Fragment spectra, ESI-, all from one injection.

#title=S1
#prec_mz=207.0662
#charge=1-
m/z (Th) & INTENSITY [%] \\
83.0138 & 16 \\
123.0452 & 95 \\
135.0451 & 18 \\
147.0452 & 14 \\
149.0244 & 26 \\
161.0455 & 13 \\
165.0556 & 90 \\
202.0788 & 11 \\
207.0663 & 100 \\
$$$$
Composition C11H11O4-; not identified further. Confidence 1.00.
Peak assignments: m/z 207.0663 precursor; m/z 165.0556 C9H9O3-; m/z 149.0244 C8H5O3-; m/z 147.0452 C9H7O2-; m/z 135.0451 C8H7O2-; m/z 123.0452 C7H7O2-; m/z 83.0138 C4H3O2-

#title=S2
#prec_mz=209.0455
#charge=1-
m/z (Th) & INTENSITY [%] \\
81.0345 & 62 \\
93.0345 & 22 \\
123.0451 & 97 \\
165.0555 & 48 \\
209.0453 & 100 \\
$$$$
C10H9O5-; most likely C10H10O5 as [M-H]-. No structure assigned. Confidence 0.97.
Peak assignments: m/z 209.0453 precursor; m/z 165.0555 C9H9O3-; m/z 123.0451 C7H7O2-; m/z 93.0345 C6H5O-; m/z 81.0345 C5H5O-

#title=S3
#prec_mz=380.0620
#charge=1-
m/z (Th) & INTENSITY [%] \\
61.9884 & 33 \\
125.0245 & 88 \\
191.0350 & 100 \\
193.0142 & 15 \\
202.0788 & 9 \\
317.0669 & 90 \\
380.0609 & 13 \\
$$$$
Level 4: C16H14NO10-.
Peak assignments: m/z 380.0609 precursor; m/z 193.0142 C9H5O5-; m/z 191.0350 C10H7O4-; m/z 125.0245 C6H5O3-

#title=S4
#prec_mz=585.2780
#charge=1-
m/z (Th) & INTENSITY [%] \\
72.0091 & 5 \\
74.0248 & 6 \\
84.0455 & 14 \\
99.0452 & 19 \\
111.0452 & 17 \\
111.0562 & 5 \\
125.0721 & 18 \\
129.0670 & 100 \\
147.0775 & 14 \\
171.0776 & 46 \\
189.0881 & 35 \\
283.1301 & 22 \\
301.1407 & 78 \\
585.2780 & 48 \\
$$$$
Composition C26H41N4O11-; not identified further. Confidence 0.91.
Peak assignments: m/z 585.2780 precursor; m/z 301.1407 C13H21N2O6-; m/z 283.1301 C13H19N2O5-; m/z 189.0881 C7H13N2O4-; m/z 171.0776 C7H11N2O3-; m/z 147.0775 C5H11N2O3-; m/z 129.0670 C5H9N2O2-; m/z 125.0721 C6H9N2O-; m/z 111.0562 C5H7N2O-; m/z 111.0452 C6H7O2-; m/z 99.0452 C5H7O2-; m/z 84.0455 C4H6NO-; m/z 74.0248 C2H4NO2-; m/z 72.0091 C2H2NO2-

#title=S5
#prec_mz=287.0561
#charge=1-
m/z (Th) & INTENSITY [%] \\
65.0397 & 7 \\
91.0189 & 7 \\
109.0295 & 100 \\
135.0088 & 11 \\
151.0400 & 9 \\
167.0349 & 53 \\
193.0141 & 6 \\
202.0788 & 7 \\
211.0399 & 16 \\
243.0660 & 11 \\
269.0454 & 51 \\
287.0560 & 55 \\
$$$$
Composition C15H11O6-; not identified further. Class: Benzene and substituted derivatives. Confidence 1.00.
Peak assignments: m/z 287.0560 precursor; m/z 269.0454 C15H9O5-; m/z 243.0660 C14H11O4-; m/z 211.0399 C13H7O3-; m/z 193.0141 C9H5O5-; m/z 167.0349 C8H7O4-; m/z 151.0400 C8H7O3-; m/z 109.0295 C6H5O2-; m/z 65.0397 C5H5-

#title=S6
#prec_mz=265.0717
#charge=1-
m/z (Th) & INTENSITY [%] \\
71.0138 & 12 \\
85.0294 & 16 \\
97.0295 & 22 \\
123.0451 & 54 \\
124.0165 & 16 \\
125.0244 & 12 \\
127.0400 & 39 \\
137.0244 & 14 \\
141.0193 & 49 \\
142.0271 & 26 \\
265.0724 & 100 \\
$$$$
Composition C13H13O6-; not identified further. Confidence 0.99.
Peak assignments: m/z 265.0724 precursor; m/z 142.0271 C6H6O4-•; m/z 141.0193 C6H5O4-; m/z 137.0244 C7H5O3-; m/z 127.0400 C6H7O3-; m/z 125.0244 C6H5O3-; m/z 124.0165 C6H4O3-•; m/z 123.0451 C7H7O2-; m/z 97.0295 C5H5O2-; m/z 85.0294 C4H5O2-; m/z 71.0138 C3H3O2-

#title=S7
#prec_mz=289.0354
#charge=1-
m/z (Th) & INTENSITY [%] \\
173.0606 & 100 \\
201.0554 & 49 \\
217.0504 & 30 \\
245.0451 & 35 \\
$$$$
C14H9O7-; most likely C14H10O7 as [M-H]-. No structure assigned. Confidence 0.91.
Peak assignments: m/z 245.0451 C13H9O5-; m/z 217.0504 C12H9O4-; m/z 201.0554 C12H9O3-; m/z 173.0606 C11H9O2-
Structure candidates for C14H10O7 [M-H]-, most likely first: Citromycetin, Cc1cc(=O)c2c(o1)-c1c(cc(O)c(O)c1C(=O)O)OC2: 0.42; something else: 0.58

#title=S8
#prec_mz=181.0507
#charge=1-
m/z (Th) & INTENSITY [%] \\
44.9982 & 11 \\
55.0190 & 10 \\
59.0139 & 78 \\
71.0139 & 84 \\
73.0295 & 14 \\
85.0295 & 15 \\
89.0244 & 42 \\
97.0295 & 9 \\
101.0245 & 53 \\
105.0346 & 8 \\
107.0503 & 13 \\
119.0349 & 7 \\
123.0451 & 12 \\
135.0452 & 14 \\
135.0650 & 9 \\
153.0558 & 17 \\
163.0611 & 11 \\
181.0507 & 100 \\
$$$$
Composition C9H9O4-; not identified further. Confidence 1.00.
Peak assignments: m/z 181.0507 precursor; m/z 153.0558 C8H9O3-; m/z 135.0452 C8H7O2-; m/z 123.0451 C7H7O2-; m/z 107.0503 C7H7O-; m/z 105.0346 C7H5O-; m/z 101.0245 C4H5O3-; m/z 97.0295 C5H5O2-; m/z 89.0244 C3H5O3-; m/z 85.0295 C4H5O2-; m/z 73.0295 C3H5O2-; m/z 71.0139 C3H3O2-; m/z 59.0139 C2H3O2-; m/z 55.0190 C3H3O-; m/z 44.9982 CHO2-

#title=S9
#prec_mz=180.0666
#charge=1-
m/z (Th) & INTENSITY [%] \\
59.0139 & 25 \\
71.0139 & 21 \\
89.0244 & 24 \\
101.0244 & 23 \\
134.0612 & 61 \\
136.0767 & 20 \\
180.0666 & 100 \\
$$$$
Composition C9H10NO3-; not identified further. Confidence 0.94.
Peak assignments: m/z 180.0666 precursor; m/z 136.0767 C8H10NO-; m/z 134.0612 C8H8NO-; m/z 101.0244 C4H5O3-; m/z 89.0244 C3H5O3-; m/z 71.0139 C3H3O2-; m/z 59.0139 C2H3O2-

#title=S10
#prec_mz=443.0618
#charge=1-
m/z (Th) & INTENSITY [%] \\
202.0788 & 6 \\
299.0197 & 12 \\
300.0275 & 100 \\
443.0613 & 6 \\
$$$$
Composition C21H15O11-; not identified further. Confidence 0.97.
Peak assignments: m/z 443.0613 precursor; m/z 300.0275 C15H8O7-•

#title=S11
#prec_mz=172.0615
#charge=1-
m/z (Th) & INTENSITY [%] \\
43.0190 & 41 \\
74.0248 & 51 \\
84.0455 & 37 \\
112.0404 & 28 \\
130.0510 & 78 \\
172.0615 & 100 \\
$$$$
Composition C7H10NO4-; not identified further. Class: Carboxylic acids and derivatives. Confidence 1.00.
Peak assignments: m/z 172.0615 precursor; m/z 130.0510 C5H8NO3-; m/z 112.0404 C5H6NO2-; m/z 84.0455 C4H6NO-; m/z 74.0248 C2H4NO2-; m/z 43.0190 C2H3O-

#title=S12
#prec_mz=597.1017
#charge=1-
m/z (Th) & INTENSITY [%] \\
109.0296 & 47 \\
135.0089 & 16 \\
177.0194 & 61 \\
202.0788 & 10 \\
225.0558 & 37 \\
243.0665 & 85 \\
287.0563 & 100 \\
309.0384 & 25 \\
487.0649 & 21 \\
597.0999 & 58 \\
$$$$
Composition C30H22NaO12-; not identified further. This ion alone may not settle the call. Confidence 0.96.
Peak assignments: m/z 597.0999 precursor; m/z 487.0649 C24H16NaO10-; m/z 309.0384 C15H10NaO6-; m/z 287.0563 C15H11O6-; m/z 243.0665 C14H11O4-; m/z 225.0558 C14H9O3-; m/z 177.0194 C9H5O4-; m/z 109.0296 C6H5O2-

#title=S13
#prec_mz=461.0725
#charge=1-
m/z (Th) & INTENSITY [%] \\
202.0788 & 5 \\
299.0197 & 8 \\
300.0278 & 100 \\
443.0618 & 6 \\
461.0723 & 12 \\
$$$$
C21H17O12-; most likely C21H18O12 as [M-H]-. No structure assigned. Class: Flavonoids. Confidence 1.00.
Peak assignments: m/z 461.0723 precursor; m/z 443.0618 C21H15O11-; m/z 300.0278 C15H8O7-•

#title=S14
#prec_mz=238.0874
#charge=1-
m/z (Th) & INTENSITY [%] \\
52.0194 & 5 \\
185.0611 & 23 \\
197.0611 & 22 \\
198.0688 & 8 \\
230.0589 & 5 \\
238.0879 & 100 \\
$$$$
C15H12NO2-; most likely C15H13NO2 as [M-H]-. No structure assigned. Confidence 0.96.
Peak assignments: m/z 238.0879 precursor; m/z 198.0688 C13H10O2-•; m/z 197.0611 C13H9O2-; m/z 185.0611 C12H9O2-; m/z 52.0194 C3H2N-

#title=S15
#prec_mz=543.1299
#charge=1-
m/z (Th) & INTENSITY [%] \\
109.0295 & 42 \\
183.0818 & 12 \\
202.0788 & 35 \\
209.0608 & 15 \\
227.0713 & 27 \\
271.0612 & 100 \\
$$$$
Composition C30H23O10-; not identified further. Confidence 0.99.
Peak assignments: m/z 271.0612 C15H11O5-; m/z 227.0713 C14H11O3-; m/z 209.0608 C14H9O2-; m/z 183.0818 C13H11O-; m/z 109.0295 C6H5O2-

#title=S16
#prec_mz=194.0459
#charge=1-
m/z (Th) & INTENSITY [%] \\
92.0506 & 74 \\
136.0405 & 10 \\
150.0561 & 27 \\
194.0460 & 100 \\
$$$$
C9H8NO4-; most likely C9H9NO4 as [M-H]-. No structure assigned. Class: Benzene and substituted derivatives. Confidence 1.00.
Peak assignments: m/z 194.0460 precursor; m/z 150.0561 C8H8NO2-; m/z 136.0405 C7H6NO2-; m/z 92.0506 C6H6N-
Structure candidates for C9H9NO4 [M-H]-, most likely first: 4-[(2-hydroxyacetyl)amino]benzoic acid, O=C(CO)Nc1ccc(C(=O)O)cc1 (in silico): 0.16; something else: 0.84

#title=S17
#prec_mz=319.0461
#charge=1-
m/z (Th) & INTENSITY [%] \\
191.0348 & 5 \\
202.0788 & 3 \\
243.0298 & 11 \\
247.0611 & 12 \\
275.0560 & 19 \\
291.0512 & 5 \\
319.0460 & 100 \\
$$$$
C15H11O8-; most likely C15H12O8 as [M-H]-. No structure assigned. Confidence 0.84.
Peak assignments: m/z 319.0460 precursor; m/z 291.0512 C14H11O7-; m/z 275.0560 C14H11O6-; m/z 247.0611 C13H11O5-; m/z 243.0298 C13H7O5-; m/z 191.0348 C10H7O4-
Structure candidates for C15H12O8 [M-H]-, most likely first: COC1OC(C)=Cc2oc3cc(O)c(O)c(C(=O)O)c3c(=O)c21: 0.14; Hydroxyhaemoventosine, COC1=CC(=O)c2c(O)c3c(c(O)c2C1=O)C(O)C(C)OC3=O: 0.07; something else: 0.79

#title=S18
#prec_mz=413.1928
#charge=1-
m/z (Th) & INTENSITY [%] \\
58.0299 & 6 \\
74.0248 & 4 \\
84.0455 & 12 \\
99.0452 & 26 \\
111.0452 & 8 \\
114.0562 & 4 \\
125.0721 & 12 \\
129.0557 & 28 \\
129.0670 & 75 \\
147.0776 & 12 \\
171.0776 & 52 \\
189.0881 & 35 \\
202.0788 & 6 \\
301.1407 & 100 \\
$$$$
C19H29N2O8-; most likely C19H30N2O8 as [M-H]-. No structure assigned. Class: Carboxylic acids and derivatives. Confidence 0.97.
Peak assignments: m/z 301.1407 C13H21N2O6-; m/z 189.0881 C7H13N2O4-; m/z 171.0776 C7H11N2O3-; m/z 147.0776 C5H11N2O3-; m/z 129.0670 C5H9N2O2-; m/z 129.0557 C6H9O3-; m/z 125.0721 C6H9N2O-; m/z 114.0562 C5H8NO2-; m/z 111.0452 C6H7O2-; m/z 99.0452 C5H7O2-; m/z 84.0455 C4H6NO-; m/z 74.0248 C2H4NO2-; m/z 58.0299 C2H4NO-

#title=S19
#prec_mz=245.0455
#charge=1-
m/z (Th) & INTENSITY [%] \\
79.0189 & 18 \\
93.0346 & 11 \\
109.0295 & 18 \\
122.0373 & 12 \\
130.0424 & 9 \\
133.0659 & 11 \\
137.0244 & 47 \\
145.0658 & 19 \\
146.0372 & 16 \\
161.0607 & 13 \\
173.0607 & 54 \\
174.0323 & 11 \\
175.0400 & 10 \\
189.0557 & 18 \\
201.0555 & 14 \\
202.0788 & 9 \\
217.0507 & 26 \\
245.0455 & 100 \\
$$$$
Composition C13H9O5-; not identified further. Confidence 1.00.
Peak assignments: m/z 245.0455 precursor; m/z 217.0507 C12H9O4-; m/z 201.0555 C12H9O3-; m/z 189.0557 C11H9O3-; m/z 175.0400 C10H7O3-; m/z 174.0323 C10H6O3-•; m/z 173.0607 C11H9O2-; m/z 161.0607 C10H9O2-; m/z 146.0372 C9H6O2-•; m/z 145.0658 C10H9O-; m/z 137.0244 C7H5O3-; m/z 130.0424 C9H6O-•; m/z 122.0373 C7H6O2-•; m/z 109.0295 C6H5O2-; m/z 93.0346 C6H5O-; m/z 79.0189 C5H3O-

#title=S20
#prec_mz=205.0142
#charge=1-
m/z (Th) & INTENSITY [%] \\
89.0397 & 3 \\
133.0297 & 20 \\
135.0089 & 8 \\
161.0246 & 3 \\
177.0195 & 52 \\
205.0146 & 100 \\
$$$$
C10H5O5-; most likely C10H6O5 as [M-H]-. No structure assigned. Confidence 0.97.
Peak assignments: m/z 205.0146 precursor; m/z 177.0195 C9H5O4-; m/z 161.0246 C9H5O3-; m/z 133.0297 C8H5O2-; m/z 89.0397 C7H5-
Structure candidates for C10H6O5 [M-H]-, most likely first: Flaviolin, O=C1C=C(O)c2c(O)cc(O)cc2C1=O: 0.15; O=c1ccc(=O)oc2occccc=2o1: 0.04; 4,6,7-trihydroxynaphthalene-1,2-dione, O=C1C=C(O)c2cc(O)c(O)cc2C1=O: 0.04; 4,5,8-trihydroxynaphthalene-1,2-dione, O=C1C=C(O)c2c(O)ccc(O)c2C1=O: 0.03; something else: 0.74

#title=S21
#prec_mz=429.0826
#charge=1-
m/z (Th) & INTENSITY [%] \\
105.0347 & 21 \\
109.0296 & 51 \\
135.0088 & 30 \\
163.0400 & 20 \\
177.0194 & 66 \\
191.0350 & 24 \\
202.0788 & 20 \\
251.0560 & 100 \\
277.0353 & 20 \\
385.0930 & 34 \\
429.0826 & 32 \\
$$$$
Composition C21H17O10-; not identified further. Confidence 0.95.
Peak assignments: m/z 429.0826 precursor; m/z 385.0930 C20H17O8-; m/z 277.0353 C13H9O7-; m/z 251.0560 C12H11O6-; m/z 191.0350 C10H7O4-; m/z 177.0194 C9H5O4-; m/z 163.0400 C9H7O3-; m/z 109.0296 C6H5O2-; m/z 105.0347 C7H5O-

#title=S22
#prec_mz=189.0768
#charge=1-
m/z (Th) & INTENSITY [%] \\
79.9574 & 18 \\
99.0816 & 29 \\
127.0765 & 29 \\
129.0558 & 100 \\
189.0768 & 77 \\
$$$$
Composition C8H13O5-; not identified further. Confidence 1.00.
Peak assignments: m/z 189.0768 precursor; m/z 129.0558 C6H9O3-; m/z 127.0765 C7H11O2-; m/z 99.0816 C6H11O-

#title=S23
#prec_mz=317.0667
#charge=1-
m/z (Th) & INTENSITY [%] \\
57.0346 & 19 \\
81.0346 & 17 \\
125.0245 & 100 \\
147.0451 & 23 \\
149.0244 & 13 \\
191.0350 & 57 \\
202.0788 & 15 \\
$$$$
Composition C16H13O7-; not identified further. Confidence 1.00.
Peak assignments: m/z 191.0350 C10H7O4-; m/z 149.0244 C8H5O3-; m/z 147.0451 C9H7O2-; m/z 125.0245 C6H5O3-; m/z 81.0346 C5H5O-; m/z 57.0346 C3H5O-

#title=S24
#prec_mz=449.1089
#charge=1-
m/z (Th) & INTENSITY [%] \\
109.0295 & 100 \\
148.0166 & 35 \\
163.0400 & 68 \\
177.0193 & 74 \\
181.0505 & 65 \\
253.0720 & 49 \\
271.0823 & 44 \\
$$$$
Composition C21H21O11-; not identified further. Confidence 0.98.
Peak assignments: m/z 271.0823 C12H15O7-; m/z 253.0720 C12H13O6-; m/z 181.0505 C9H9O4-; m/z 177.0193 C9H5O4-; m/z 163.0400 C9H7O3-; m/z 109.0295 C6H5O2-

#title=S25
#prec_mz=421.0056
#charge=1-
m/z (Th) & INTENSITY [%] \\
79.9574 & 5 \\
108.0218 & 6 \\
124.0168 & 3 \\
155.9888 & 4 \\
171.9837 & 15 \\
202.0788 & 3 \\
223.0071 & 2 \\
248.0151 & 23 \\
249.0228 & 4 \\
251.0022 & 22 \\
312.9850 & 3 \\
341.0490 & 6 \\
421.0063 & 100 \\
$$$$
Composition C18H13O8S2-; not identified further. Class: Benzene and substituted derivatives. Confidence 1.00.
Peak assignments: m/z 421.0063 precursor; m/z 341.0490 C18H13O5S-; m/z 312.9850 C12H9O6S2-; m/z 251.0022 C11H7O5S-; m/z 249.0228 C12H9O4S-; m/z 248.0151 C12H8O4S-•; m/z 223.0071 C10H7O4S-; m/z 171.9837 C6H4O4S-•; m/z 155.9888 C6H4O3S-•; m/z 124.0168 C6H4O3-•; m/z 108.0218 C6H4O2-•

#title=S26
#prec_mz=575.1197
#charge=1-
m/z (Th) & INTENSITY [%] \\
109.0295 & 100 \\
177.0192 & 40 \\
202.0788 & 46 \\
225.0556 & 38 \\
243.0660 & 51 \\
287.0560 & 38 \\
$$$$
Composition C30H23O12-; not identified further. Confidence 0.98.
Peak assignments: m/z 287.0560 C15H11O6-; m/z 243.0660 C14H11O4-; m/z 225.0556 C14H9O3-; m/z 177.0192 C9H5O4-; m/z 109.0295 C6H5O2-

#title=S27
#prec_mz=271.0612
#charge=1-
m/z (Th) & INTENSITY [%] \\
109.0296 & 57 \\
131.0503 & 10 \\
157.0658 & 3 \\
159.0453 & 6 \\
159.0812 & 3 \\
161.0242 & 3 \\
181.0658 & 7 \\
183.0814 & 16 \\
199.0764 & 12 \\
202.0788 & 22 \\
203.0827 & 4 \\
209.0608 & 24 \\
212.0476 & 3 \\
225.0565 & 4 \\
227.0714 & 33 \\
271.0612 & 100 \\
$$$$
Composition C15H11O5-; not identified further. Confidence 1.00.
Peak assignments: m/z 271.0612 precursor; m/z 227.0714 C14H11O3-; m/z 225.0565 C14H9O3-; m/z 209.0608 C14H9O2-; m/z 199.0764 C13H11O2-; m/z 183.0814 C13H11O-; m/z 181.0658 C13H9O-; m/z 161.0242 C9H5O3-; m/z 159.0453 C10H7O2-; m/z 157.0658 C11H9O-; m/z 131.0503 C9H7O-; m/z 109.0296 C6H5O2-

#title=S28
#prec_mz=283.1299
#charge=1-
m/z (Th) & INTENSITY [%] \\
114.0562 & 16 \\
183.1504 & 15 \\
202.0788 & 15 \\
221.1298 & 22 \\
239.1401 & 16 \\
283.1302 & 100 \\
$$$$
C13H19N2O5-; most likely C13H20N2O5 as [M-H]-. No structure assigned. Class: Carboxylic acids and derivatives. Confidence 0.97.
Peak assignments: m/z 283.1302 precursor; m/z 239.1401 C12H19N2O3-; m/z 221.1298 C12H17N2O2-; m/z 183.1504 C10H19N2O-; m/z 114.0562 C5H8NO2-

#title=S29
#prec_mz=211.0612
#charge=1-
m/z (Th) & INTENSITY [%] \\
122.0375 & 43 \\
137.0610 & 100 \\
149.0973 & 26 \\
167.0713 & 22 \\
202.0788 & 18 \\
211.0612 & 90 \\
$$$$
Composition C10H11O5-; not identified further. Class: Benzene and substituted derivatives. Confidence 1.00.
Peak assignments: m/z 211.0612 precursor; m/z 167.0713 C9H11O3-; m/z 137.0610 C8H9O2-; m/z 122.0375 C7H6O2-•
